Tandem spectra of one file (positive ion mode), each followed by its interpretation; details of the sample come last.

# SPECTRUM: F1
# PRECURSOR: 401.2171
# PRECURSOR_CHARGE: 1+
83.0493 = 94 [C5H7O+]; 101.0598 = 371 [C5H9O2+]; 111.0442 = 711 [C6H7O2+]; 129.0547 = 699 [C6H9O3+]; 147.0653 = 388 [C6H11O4+]
183.1017 = 311 [C10H15O3+]; 201.1123 = 1000 [C10H17O4+]; 255.1592 = 61 [C14H23O4+]; 311.1493 = 22; 329.1599 = 38
401.2180 = 46 [C20H33O8+ precursor]
Annotation: Composition C20H33O8+; not identified further. Likely class: Carboxylic acids and derivatives. Confidence 1.00. Retention time: 24 s.

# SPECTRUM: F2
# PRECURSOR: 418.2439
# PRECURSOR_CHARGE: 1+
83.0494 = 41 [C5H7O+]; 90.9768 = 51; 101.0599 = 192 [C5H9O2+]; 111.0442 = 460 [C6H7O2+]; 129.0548 = 514 [C6H9O3+]
147.0654 = 272 [C6H11O4+]; 183.1018 = 237 [C10H15O3+]; 201.1124 = 1000 [C10H17O4+]; 255.1595 = 56 [C14H23O4+]; 311.1492 = 38
329.1599 = 119; 389.9232 = 69; 390.9204 = 32; 401.2176 = 296 [C20H33O8+ (loss of NH3)]
Annotation: C20H32O8, [M+NH4]+: (AA-BD)2 cylic or an isomer (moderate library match). O=C1CCCCC(=O)OCCCCOC(=O)CCCCC(=O)OCCCCO1. Retention time: 35 s.

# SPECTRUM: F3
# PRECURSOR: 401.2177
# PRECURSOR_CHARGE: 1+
83.0493 = 108 [C5H7O+]; 101.0598 = 363 [C5H9O2+]; 111.0442 = 694 [C6H7O2+]; 129.0547 = 717 [C6H9O3+]; 147.0653 = 382 [C6H11O4+]
183.1018 = 321 [C10H15O3+]; 201.1123 = 1000 [C10H17O4+]; 255.1596 = 72 [C14H23O4+]; 311.1498 = 21; 329.1589 = 40
401.2166 = 62 [C20H33O8+ precursor]
Annotation: Composition C20H33O8+; not identified further. Likely class: Carboxylic acids and derivatives. Confidence 1.00. Retention time: 58 s.

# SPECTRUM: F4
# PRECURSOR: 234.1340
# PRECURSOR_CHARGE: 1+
83.0494 = 42 [C5H7O+]; 89.0599 = 34; 101.0599 = 39; 111.0442 = 229 [C6H7O2+]; 129.0548 = 64 [C6H9O3+]
155.0705 = 361 [C8H11O3+ (loss of C2H9NO2)]; 173.0811 = 448 [C8H13O4+ (loss of C2H7NO)]; 199.0966 = 73 [C10H15O4+ (loss of H2O + NH3)]; 217.1075 = 1000 [C10H17O5+ (loss of NH3)]
Annotation: Composition C10H20NO5+; not identified further. Confidence 1.00. Retention time: 64 s.

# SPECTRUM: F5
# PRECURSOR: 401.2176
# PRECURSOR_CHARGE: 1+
83.0493 = 113 [C5H7O+]; 101.0598 = 360 [C5H9O2+]; 111.0441 = 739 [C6H7O2+]; 129.0547 = 783 [C6H9O3+]; 147.0652 = 398 [C6H11O4+]
183.1017 = 358 [C10H15O3+]; 201.1122 = 1000 [C10H17O4+]; 255.1590 = 70 [C14H23O4+]; 329.1607 = 34; 401.2175 = 58 [C20H33O8+ precursor]
Annotation: Composition C20H33O8+; not identified further. Confidence 1.00. Retention time: 51 s.

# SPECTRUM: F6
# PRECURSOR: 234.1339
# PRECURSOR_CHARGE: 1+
83.0493 = 36; 89.0598 = 32; 101.0598 = 36; 111.0441 = 201 [C6H7O2+]; 129.0547 = 66 [C6H9O3+]
155.0704 = 339 [C8H11O3+ (loss of C2H9NO2)]; 173.0810 = 449 [C8H13O4+ (loss of C2H7NO)]; 199.0966 = 71 [C10H15O4+ (loss of H2O + NH3)]; 217.1073 = 1000 [C10H17O5+ (loss of NH3)]
Annotation: Composition C10H20NO5+; not identified further. Confidence 1.00. Retention time: 52 s.

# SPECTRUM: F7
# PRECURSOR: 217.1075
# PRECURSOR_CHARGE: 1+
83.0494 = 178 [C5H7O+]; 85.0650 = 31; 89.0234 = 22; 89.0599 = 81 [C4H9O2+]; 101.0598 = 138 [C5H9O2+]
111.0441 = 589 [C6H7O2+]; 111.0805 = 44 [C7H11O+]; 127.0755 = 47 [C7H11O2+ (loss of C3H6O3)]; 129.0547 = 199 [C6H9O3+ (loss of C4H8O2)]; 137.0599 = 29
155.0704 = 1000 [C8H11O3+ (loss of C2H6O2)]; 173.0811 = 871 [C8H13O4+ (loss of C2H4O)]; 199.0965 = 98 [C10H15O4+ (loss of H2O)]; 217.1073 = 724 [C10H17O5+ precursor]
Annotation: Composition C10H17O5+; not identified further. Confidence 0.99. Retention time: 63 s.

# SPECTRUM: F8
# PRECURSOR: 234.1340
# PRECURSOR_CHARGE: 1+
83.0494 = 45 [C5H7O+]; 89.0599 = 32; 101.0599 = 38; 111.0442 = 219 [C6H7O2+]; 129.0547 = 71 [C6H9O3+]
155.0705 = 361 [C8H11O3+ (loss of C2H9NO2)]; 156.0656 = 39; 173.0811 = 465 [C8H13O4+ (loss of C2H7NO)]; 199.0966 = 78 [C10H15O4+ (loss of H2O + NH3)]; 217.1075 = 1000 [C10H17O5+ (loss of NH3)]
Annotation: Composition C10H20NO5+; not identified further. Confidence 1.00. Retention time: 58 s.

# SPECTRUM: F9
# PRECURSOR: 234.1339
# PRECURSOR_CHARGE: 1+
83.0494 = 38; 89.0599 = 32; 101.0599 = 40; 111.0442 = 221 [C6H7O2+]; 129.0548 = 71 [C6H9O3+]
155.0705 = 340 [C8H11O3+ (loss of C2H9NO2)]; 173.0812 = 492 [C8H13O4+ (loss of C2H7NO)]; 199.0966 = 74 [C10H15O4+ (loss of H2O + NH3)]; 217.1075 = 1000 [C10H17O5+ (loss of NH3)]
Annotation: Composition C10H20NO5+; not identified further. Confidence 1.00. Retention time: 31 s.

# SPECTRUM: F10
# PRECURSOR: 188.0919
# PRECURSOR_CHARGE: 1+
82.0654 = 110 [C5H8N+]; 83.0494 = 389 [C5H7O+]; 84.0446 = 1000 [C4H6NO+]; 85.0286 = 118 [C4H5O2+]; 86.0603 = 126 [C4H8NO+]
110.0602 = 243 [C6H8NO+ (loss of C2H6O3)]; 111.0442 = 524 [C6H7O2+ (loss of C2H7NO2)]; 126.0551 = 781 [C6H8NO2+ (loss of C2H6O2)]; 128.0707 = 728 [C6H10NO2+ (loss of C2H4O2)]; 142.0865 = 102 [C7H12NO2+ (loss of CH2O2)]
146.0813 = 192 [C6H12NO3+ (loss of C2H2O)]; 152.0708 = 139 [C8H10NO2+ (loss of 2 H2O)]; 170.0814 = 386 [C8H12NO3+ (loss of H2O)]; 188.0920 = 260 [C8H14NO4+ precursor]
Annotation: Composition C8H14NO4+; not identified further. Likely class: Organooxygen compounds. May be an in-source fragment. Confidence 1.00. Retention time: 68 s.

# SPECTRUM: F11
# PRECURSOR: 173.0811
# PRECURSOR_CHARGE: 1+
81.0338 = 139 [C5H5O+ (loss of C3H8O3)]; 83.0494 = 283 [C5H7O+ (loss of C3H6O3)]; 95.0493 = 246 [C6H7O+ (loss of C2H6O3)]; 97.0285 = 584 [C5H5O2+ (loss of C3H8O2)]; 99.0442 = 170 [C5H7O2+ (loss of C3H6O2)]
101.0599 = 250 [C5H9O2+ (loss of C3H4O2)]; 111.0442 = 660 [C6H7O2+ (loss of C2H6O2)]; 113.0599 = 258 [C6H9O2+ (loss of C2H4O2)]; 127.0756 = 170 [C7H11O2+ (loss of CH2O2)]; 128.9509 = 343
129.0548 = 303 [C6H9O3+ (loss of C2H4O)]; 146.9616 = 172; 155.0707 = 568 [C8H11O3+ (loss of H2O)]; 173.0818 = 1000 [C8H13O4+ precursor]
Annotation: Composition C8H13O4+; not identified further. May be an in-source fragment. Confidence 0.99. Retention time: 59 s.

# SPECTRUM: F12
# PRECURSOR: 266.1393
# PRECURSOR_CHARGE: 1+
83.0494 = 69 [C5H7O+]; 101.0599 = 43 [C5H9O2+]; 103.0391 = 145 [C4H7O3+]; 111.0442 = 309 [C6H7O2+]; 115.0757 = 50 [C6H11O2+]
124.0759 = 205 [C7H10NO+]; 129.0548 = 53 [C6H9O3+]; 143.0704 = 81 [C7H11O3+]; 157.0498 = 141 [C7H9O4+]; 161.0813 = 62 [C7H13O4+]
187.0967 = 66 [C9H15O4+ (loss of C5H5N)]; 217.1076 = 124; 248.1289 = 51 [C14H18NO3+ (loss of H2O)]; 266.1382 = 1000 [C14H20NO4+ precursor]
Annotation: Ion formula probably C14H20NO4+. Confidence 0.85. Retention time: 61 s.

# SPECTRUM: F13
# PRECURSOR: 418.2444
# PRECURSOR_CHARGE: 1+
83.0493 = 48 [C5H7O+]; 101.0598 = 215 [C5H9O2+]; 111.0441 = 470 [C6H7O2+]; 129.0547 = 533 [C6H9O3+]; 147.0653 = 298 [C6H11O4+]
183.1017 = 260 [C10H15O3+]; 201.1123 = 1000 [C10H17O4+]; 255.1595 = 51 [C14H23O4+]; 311.1489 = 39; 329.1598 = 122
383.2084 = 22; 401.2176 = 282 [C20H33O8+ (loss of NH3)]
Annotation: Level 3: C20H32O8 | [M+NH4]+ | (AA-BD)2 cylic or isomer | O=C1CCCCC(=O)OCCCCOC(=O)CCCCC(=O)OCCCCO1. Retention time: 49 s.

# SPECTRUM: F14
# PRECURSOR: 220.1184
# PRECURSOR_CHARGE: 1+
83.0494 = 341 [C5H7O+]; 84.0446 = 612 [C4H6NO+]; 85.0285 = 131 [C4H5O2+]; 86.0602 = 191 [C4H8NO+]; 110.0602 = 502 [C6H8NO+]
111.0442 = 683 [C6H7O2+]; 114.0552 = 121 [C5H8NO2+]; 126.0551 = 850 [C6H8NO2+ (loss of C3H10O3)]; 128.0707 = 1000 [C6H10NO2+ (loss of C3H8O3)]; 146.0814 = 202 [C6H12NO3+ (loss of C3H6O2)]
152.0708 = 272 [C8H10NO2+ (loss of CH8O3)]; 170.0814 = 899 [C8H12NO3+ (loss of CH6O2)]; 188.0920 = 471 [C8H14NO4+ (loss of CH4O)]; 202.1074 = 227 [C9H16NO4+ (loss of H2O)]
Annotation: Ion C9H18NO5+, likely [M+H]+ of C9H17NO5; structure open. Confidence 0.99. Retention time: 67 s.

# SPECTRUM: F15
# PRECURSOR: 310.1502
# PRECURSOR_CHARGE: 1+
75.0444 = 48 [C3H7O2+]; 85.0285 = 55 [C4H5O2+]; 87.0442 = 58 [C4H7O2+]; 97.0285 = 51 [C5H5O2+]; 98.0602 = 76 [C5H8NO+]
103.0391 = 239 [C4H7O3+]; 116.0708 = 99 [C5H10NO2+]; 130.0865 = 191 [C6H12NO2+]; 144.0657 = 190 [C6H10NO3+]; 148.0970 = 367 [C6H14NO3+]
158.0815 = 1000 [C7H12NO3+]; 218.1027 = 508 [C9H16NO5+ (loss of C3H8O3)]; 292.1396 = 76 [C12H22NO7+ (loss of H2O)]; 310.1523 = 336 [C12H24NO8+ precursor]
Annotation: Composition C12H24NO8+; not identified further. Confidence 0.97. Retention time: 56 s.

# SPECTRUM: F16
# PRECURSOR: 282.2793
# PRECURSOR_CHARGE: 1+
81.0701 = 242 [C6H9+]; 83.0857 = 462 [C6H11+]; 93.0702 = 175 [C7H9+]; 95.0857 = 370 [C7H11+]; 97.1012 = 393 [C7H13+]
109.1011 = 213 [C8H13+]; 111.1168 = 235 [C8H15+]; 114.0917 = 166 [C6H12NO+]; 121.1015 = 241 [C9H13+]; 135.1171 = 275 [C10H15+]
149.1326 = 270 [C11H17+]; 247.2421 = 442 [C18H31+ (loss of H2O + NH3)]; 265.2534 = 381 [C18H33O+ (loss of NH3)]; 282.2796 = 1000 [C18H36NO+ precursor]
Annotation: Tentative: FA 18:1 amide (C18H35NO, [M+H]+). Class: fatty acid amide. Retention time: 9 s.

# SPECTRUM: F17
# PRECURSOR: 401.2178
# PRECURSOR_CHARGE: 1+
83.0494 = 89 [C5H7O+]; 101.0599 = 355 [C5H9O2+]; 111.0442 = 744 [C6H7O2+]; 129.0548 = 735 [C6H9O3+]; 147.0654 = 401 [C6H11O4+]
183.1019 = 324 [C10H15O3+]; 201.1124 = 1000 [C10H17O4+]; 255.1592 = 62 [C14H23O4+]; 311.1509 = 22; 329.1596 = 38
401.2169 = 48 [C20H33O8+ precursor]
Annotation: Composition C20H33O8+; not identified further. Likely class: Carboxylic acids and derivatives. Confidence 1.00. Retention time: 29 s.

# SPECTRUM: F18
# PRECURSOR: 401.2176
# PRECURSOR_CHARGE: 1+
83.0494 = 101 [C5H7O+]; 101.0599 = 386 [C5H9O2+]; 111.0442 = 694 [C6H7O2+]; 129.0548 = 685 [C6H9O3+]; 147.0654 = 382 [C6H11O4+]
183.1018 = 314 [C10H15O3+]; 201.1124 = 1000 [C10H17O4+]; 255.1591 = 65 [C14H23O4+]; 311.1492 = 21; 329.1598 = 36
Annotation: Composition C20H33O8+; not identified further. Likely class: Carboxylic acids and derivatives. Confidence 1.00. Retention time: 64 s.

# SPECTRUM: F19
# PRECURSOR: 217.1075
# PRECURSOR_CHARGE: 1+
83.0493 = 175 [C5H7O+]; 83.0857 = 22; 85.0650 = 33; 87.0441 = 21; 89.0234 = 25
89.0598 = 80 [C4H9O2+]; 101.0598 = 144 [C5H9O2+]; 111.0442 = 613 [C6H7O2+]; 127.0755 = 49 [C7H11O2+ (loss of C3H6O3)]; 129.0547 = 209 [C6H9O3+ (loss of C4H8O2)]
155.0704 = 1000 [C8H11O3+ (loss of C2H6O2)]; 173.0810 = 883 [C8H13O4+ (loss of C2H4O)]; 199.0965 = 100 [C10H15O4+ (loss of H2O)]; 217.1072 = 667 [C10H17O5+ precursor]
Annotation: Composition C10H17O5+; not identified further. Confidence 0.99. Retention time: 50 s.

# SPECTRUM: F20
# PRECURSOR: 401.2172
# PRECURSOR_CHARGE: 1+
83.0494 = 101 [C5H7O+]; 101.0598 = 361 [C5H9O2+]; 111.0442 = 710 [C6H7O2+]; 129.0547 = 700 [C6H9O3+]; 147.0653 = 378 [C6H11O4+]
183.1018 = 327 [C10H15O3+]; 201.1123 = 1000 [C10H17O4+]; 255.1593 = 58 [C14H23O4+]; 329.1601 = 36; 401.2180 = 46 [C20H33O8+ precursor]
Annotation: Composition C20H33O8+; not identified further. Likely class: Carboxylic acids and derivatives. Confidence 1.00. Retention time: 14 s.

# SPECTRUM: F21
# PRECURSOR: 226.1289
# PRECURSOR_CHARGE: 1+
81.0337 = 107 [C5H5O+]; 85.0286 = 1000 [C4H5O2+]; 87.0442 = 176 [C4H7O2+]; 97.0285 = 297 [C5H5O2+]; 99.0442 = 853 [C5H7O2+]
111.0441 = 110 [C6H7O2+]; 113.0598 = 170 [C6H9O2+]; 127.0391 = 828 [C6H7O3+ (loss of C2H13NO3)]; 129.0548 = 195 [C6H9O3+ (loss of C2H11NO3)]; 141.0547 = 233 [C7H9O3+ (loss of CH11NO3)]
145.0497 = 257 [C6H9O4+ (loss of C2H11NO2)]; 159.0654 = 758 [C7H11O4+ (loss of CH9NO2)]; 173.0811 = 70 [C8H13O4+ (loss of 2 H2O + NH3)]; 177.0759 = 151 [C7H13O5+ (loss of CH7NO)]
Annotation: Ion C8H20NO6+, likely [M+NH4]+ of C8H16O6; structure open. Likely class: Organooxygen compounds. Confidence 0.99. Retention time: 59 s.

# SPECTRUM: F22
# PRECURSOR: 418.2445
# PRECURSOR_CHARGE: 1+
83.0494 = 45 [C5H7O+]; 101.0599 = 203 [C5H9O2+]; 111.0442 = 450 [C6H7O2+]; 129.0547 = 541 [C6H9O3+]; 147.0653 = 265 [C6H11O4+]
183.1018 = 275 [C10H15O3+]; 201.1123 = 1000 [C10H17O4+]; 255.1587 = 61 [C14H23O4+]; 311.1501 = 45; 329.1596 = 98
401.2174 = 281 [C20H33O8+ (loss of NH3)]
Annotation: Level 3: C20H32O8 | [M+NH4]+ | (AA-BD)2 cylic or isomer | O=C1CCCCC(=O)OCCCCOC(=O)CCCCC(=O)OCCCCO1. Retention time: 29 s.

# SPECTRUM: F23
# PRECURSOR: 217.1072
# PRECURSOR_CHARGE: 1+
83.0494 = 182 [C5H7O+]; 89.0599 = 84 [C4H9O2+]; 101.0599 = 125 [C5H9O2+]; 111.0442 = 530 [C6H7O2+]; 113.0597 = 33
127.0754 = 59 [C7H11O2+ (loss of C3H6O3)]; 129.0547 = 200 [C6H9O3+ (loss of C4H8O2)]; 143.0858 = 33; 155.0705 = 1000 [C8H11O3+ (loss of C2H6O2)]; 157.1011 = 42
171.1172 = 42; 173.0811 = 857 [C8H13O4+ (loss of C2H4O)]; 199.0967 = 106 [C10H15O4+ (loss of H2O)]; 217.1070 = 585 [C10H17O5+ precursor]
Annotation: Composition C10H17O5+; not identified further. Confidence 0.99. Retention time: 9 s.

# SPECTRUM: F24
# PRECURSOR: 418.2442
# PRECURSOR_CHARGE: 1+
83.0494 = 51 [C5H7O+]; 101.0598 = 201 [C5H9O2+]; 111.0442 = 483 [C6H7O2+]; 129.0547 = 566 [C6H9O3+]; 147.0653 = 314 [C6H11O4+]
183.1018 = 266 [C10H15O3+]; 201.1123 = 1000 [C10H17O4+]; 255.1593 = 58 [C14H23O4+]; 311.1494 = 30; 329.1600 = 110
383.2075 = 21; 401.2176 = 282 [C20H33O8+ (loss of NH3)]
Annotation: Level 3: C20H32O8 | [M+NH4]+ | (AA-BD)2 cylic or isomer | O=C1CCCCC(=O)OCCCCOC(=O)CCCCC(=O)OCCCCO1. Retention time: 55 s.

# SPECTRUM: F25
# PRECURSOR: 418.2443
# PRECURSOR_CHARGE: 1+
83.0494 = 55 [C5H7O+]; 101.0599 = 214 [C5H9O2+]; 111.0442 = 497 [C6H7O2+]; 129.0548 = 543 [C6H9O3+]; 147.0654 = 282 [C6H11O4+]
183.1018 = 269 [C10H15O3+]; 201.1124 = 1000 [C10H17O4+]; 255.1596 = 58 [C14H23O4+]; 311.1495 = 32; 329.1598 = 116
401.2177 = 289 [C20H33O8+ (loss of NH3)]
Annotation: [M+NH4]+ of C20H32O8. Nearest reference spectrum (AA-BD)2 cylic, C1(=O)CCCCC(=O)OCCCCOC(=O)CCCCC(=O)OCCCCO1; the fit is partial, so an isomer is as likely. Retention time: 61 s.

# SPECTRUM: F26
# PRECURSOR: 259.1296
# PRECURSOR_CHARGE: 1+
86.0966 = 15 [C5H12N+]; 104.1071 = 20 [C5H14NO+]; 105.1104 = 30; 151.0867 = 15 [C8H11N2O+]; 170.0815 = 16 [C8H12NO3+ (loss of C3H7NO2)]
184.0845 = 128 [C8H12N2O3+•]; 185.0932 = 24 [C8H13N2O3+ (loss of C3H6O2)]; 199.1072 = 14 [C9H15N2O3+ (loss of C2H4O2)]; 212.0789 = 34 [C9H12N2O4+•]; 213.0872 = 75 [C9H13N2O4+ (loss of C2H6O)]
223.1081 = 51 [C11H15N2O3+ (loss of 2 H2O)]; 241.1159 = 17; 244.1057 = 249 [C10H16N2O5+•]; 259.1286 = 1000 [C11H19N2O5+ precursor]
Annotation: Ion C11H19N2O5+, likely [M+H]+ of C11H18N2O5; structure open. Confidence 0.98. Retention time: 40 s.
Chance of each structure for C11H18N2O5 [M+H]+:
  aplysiapalythine C, CN=C1CC(O)(CO)CC(NCC(=O)O)=C1OC (0.29)
  COC1=C(NC=C(O)CO)CC(O)(CO)CC1=N (in silico) (0.06)
  none of these (0.65)

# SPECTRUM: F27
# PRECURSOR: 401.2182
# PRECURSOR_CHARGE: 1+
83.0494 = 121 [C5H7O+]; 101.0598 = 381 [C5H9O2+]; 111.0442 = 744 [C6H7O2+]; 129.0547 = 725 [C6H9O3+]; 147.0653 = 379 [C6H11O4+]
183.1017 = 309 [C10H15O3+]; 201.1123 = 1000 [C10H17O4+]; 255.1591 = 49 [C14H23O4+]; 329.1606 = 28; 401.2210 = 83 [C20H33O8+ precursor]
Annotation: Composition C20H33O8+; not identified further. Likely class: Carboxylic acids and derivatives. Confidence 1.00. Retention time: 46 s.

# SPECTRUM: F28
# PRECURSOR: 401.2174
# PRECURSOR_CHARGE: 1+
83.0493 = 91 [C5H7O+]; 101.0598 = 373 [C5H9O2+]; 111.0441 = 719 [C6H7O2+]; 129.0547 = 709 [C6H9O3+]; 147.0653 = 371 [C6H11O4+]
183.1017 = 314 [C10H15O3+]; 201.1122 = 1000 [C10H17O4+]; 255.1592 = 68 [C14H23O4+]; 329.1603 = 32; 401.2174 = 47 [C20H33O8+ precursor]
Annotation: Composition C20H33O8+; not identified further. Likely class: Carboxylic acids and derivatives. Confidence 1.00. Retention time: 19 s.

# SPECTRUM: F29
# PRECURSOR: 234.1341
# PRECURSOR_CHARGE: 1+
83.0493 = 40; 89.0598 = 30; 101.0599 = 37; 111.0442 = 217 [C6H7O2+]; 129.0548 = 66 [C6H9O3+]
155.0704 = 345 [C8H11O3+ (loss of C2H9NO2)]; 173.0811 = 467 [C8H13O4+ (loss of C2H7NO)]; 199.0966 = 71 [C10H15O4+ (loss of H2O + NH3)]; 217.1074 = 1000 [C10H17O5+ (loss of NH3)]
Annotation: Composition C10H20NO5+; not identified further. Confidence 1.00. Retention time: 46 s.

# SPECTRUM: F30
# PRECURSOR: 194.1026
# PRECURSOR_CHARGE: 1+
81.0337 = 63 [C5H5O+]; 85.0286 = 425 [C4H5O2+]; 87.0442 = 84 [C4H7O2+]; 97.0285 = 213 [C5H5O2+ (loss of C2H11NO3)]; 99.0442 = 783 [C5H7O2+ (loss of C2H9NO3)]
101.0598 = 60 [C5H9O2+ (loss of C2H7NO3)]; 113.0598 = 89 [C6H9O2+ (loss of CH7NO3)]; 115.0390 = 56 [C5H7O3+ (loss of C2H9NO2)]; 127.0391 = 1000 [C6H7O3+ (loss of CH9NO2)]; 129.0547 = 310 [C6H9O3+ (loss of CH7NO2)]
135.0441 = 245; 145.0497 = 222 [C6H9O4+ (loss of CH7NO)]; 159.0654 = 171 [C7H11O4+ (loss of H2O + NH3)]; 194.1030 = 104 [C7H16NO5+ precursor]
Annotation: Ion C7H16NO5+, likely [M+NH4]+ of C7H12O5; structure open. Confidence 0.98. Retention time: 57 s.

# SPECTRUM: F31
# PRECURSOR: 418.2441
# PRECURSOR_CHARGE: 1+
83.0493 = 46 [C5H7O+]; 101.0598 = 198 [C5H9O2+]; 111.0442 = 459 [C6H7O2+]; 129.0547 = 533 [C6H9O3+]; 147.0653 = 284 [C6H11O4+]
183.1017 = 247 [C10H15O3+]; 201.1123 = 1000 [C10H17O4+]; 255.1595 = 55 [C14H23O4+]; 311.1494 = 33; 329.1598 = 125
383.2064 = 21; 401.2176 = 287 [C20H33O8+ (loss of NH3)]
Annotation: C20H32O8, [M+NH4]+: (AA-BD)2 cylic or an isomer (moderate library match). O=C1CCCCC(=O)OCCCCOC(=O)CCCCC(=O)OCCCCO1. Retention time: 68 s.

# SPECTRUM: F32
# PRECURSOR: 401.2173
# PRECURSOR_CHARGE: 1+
83.0493 = 92 [C5H7O+]; 101.0598 = 343 [C5H9O2+]; 111.0442 = 683 [C6H7O2+]; 129.0547 = 688 [C6H9O3+]; 147.0653 = 364 [C6H11O4+]
183.1017 = 307 [C10H15O3+]; 201.1123 = 1000 [C10H17O4+]; 255.1594 = 61 [C14H23O4+]; 311.1493 = 20; 329.1600 = 30
401.2177 = 46 [C20H33O8+ precursor]
Annotation: Composition C20H33O8+; not identified further. Likely class: Carboxylic acids and derivatives. Confidence 1.00. Retention time: 3 s.

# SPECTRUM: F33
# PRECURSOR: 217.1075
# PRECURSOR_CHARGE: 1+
83.0494 = 161 [C5H7O+]; 83.0857 = 22; 85.0650 = 35; 89.0235 = 30; 89.0598 = 95 [C4H9O2+]
101.0599 = 147 [C5H9O2+]; 111.0442 = 598 [C6H7O2+]; 113.0598 = 23; 127.0756 = 46 [C7H11O2+ (loss of C3H6O3)]; 129.0548 = 200 [C6H9O3+ (loss of C4H8O2)]
155.0705 = 1000 [C8H11O3+ (loss of C2H6O2)]; 173.0811 = 849 [C8H13O4+ (loss of C2H4O)]; 199.0966 = 95 [C10H15O4+ (loss of H2O)]; 217.1073 = 665 [C10H17O5+ precursor]
Annotation: Composition C10H17O5+; not identified further. Confidence 0.99. Retention time: 30 s.

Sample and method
Acquired on: Q Exactive
Study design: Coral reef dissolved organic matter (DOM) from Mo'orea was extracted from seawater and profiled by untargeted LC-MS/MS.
Method: Q Exactive LC-MS/MS, PPL extract
Run type: standard
Project: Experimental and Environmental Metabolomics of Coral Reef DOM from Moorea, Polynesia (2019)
